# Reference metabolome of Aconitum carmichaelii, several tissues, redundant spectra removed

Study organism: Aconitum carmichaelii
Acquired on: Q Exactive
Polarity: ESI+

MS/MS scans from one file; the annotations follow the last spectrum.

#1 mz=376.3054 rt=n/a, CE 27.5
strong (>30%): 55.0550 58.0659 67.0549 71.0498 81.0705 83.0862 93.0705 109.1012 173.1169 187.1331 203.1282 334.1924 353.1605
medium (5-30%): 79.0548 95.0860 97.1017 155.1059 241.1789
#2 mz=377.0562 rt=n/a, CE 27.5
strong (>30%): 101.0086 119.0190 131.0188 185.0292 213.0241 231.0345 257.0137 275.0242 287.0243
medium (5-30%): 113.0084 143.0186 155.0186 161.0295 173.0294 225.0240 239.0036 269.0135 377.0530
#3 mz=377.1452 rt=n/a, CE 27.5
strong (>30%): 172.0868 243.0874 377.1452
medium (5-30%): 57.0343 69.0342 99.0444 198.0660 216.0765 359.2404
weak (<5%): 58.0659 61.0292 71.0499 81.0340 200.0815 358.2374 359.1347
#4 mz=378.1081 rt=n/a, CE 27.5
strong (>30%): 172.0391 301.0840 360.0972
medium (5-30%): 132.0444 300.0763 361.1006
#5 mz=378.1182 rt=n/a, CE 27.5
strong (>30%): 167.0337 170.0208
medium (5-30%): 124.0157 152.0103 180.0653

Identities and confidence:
1 (376.3054): Ion formula C20H42NO5+; adduct and structure open. Likely class: Fatty Acyls.
Fragment ions: 203.1282 C10H19O4+; 187.1331 C10H19O3+; 173.1169 C9H17O3+; 155.1059 C9H15O2+; 109.1012 C8H13+; 97.1017 C7H13+; 95.0860 C7H11+; 93.0705 C7H9+; 83.0862 C6H11+; 81.0705 C6H9+; 79.0548 C6H7+; 71.0498 C4H7O+; 67.0549 C5H7+; 55.0550 C4H7+
2 (377.0562): Unknown.
3 (377.1452): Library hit: Riboflavin; C17H20N4O6; [M+H]+; Cc1cc2nc3c(=O)[nH]c(=O)nc-3n(CC(O)C(O)C(O)CO)c2cc1C. (Organoheterocyclic compounds > Pteridines and derivatives).
Fragment ions: 377.1452 precursor; 359.1347 C17H19N4O5+ (loss of H2O); 216.0765 C11H10N3O2+; 200.0815 C11H10N3O+; 198.0660 C11H8N3O+; 172.0868 C10H10N3+; 99.0444 C5H7O2+; 81.0340 C5H5O+; 71.0499 C4H7O+; 69.0342 C4H5O+; 61.0292 C2H5O2+; 57.0343 C3H5O+
4 (378.1081): C20H16N3O5+; most likely C20H15N3O5 as [M+H]+. No structure assigned.
Fragment ions: 360.0972 C20H14N3O4+ (loss of H2O); 301.0840 C18H11N3O2+•; 300.0763 C18H10N3O2+ (loss of C2H6O3); 172.0391 C10H6NO2+; 132.0444 C8H6NO+
5 (378.1182): Tentative composition C18H20NO8+.
Fragment ions: 180.0653 C9H10NO3+; 170.0208 C7H6O5+•; 167.0337 C8H7O4+
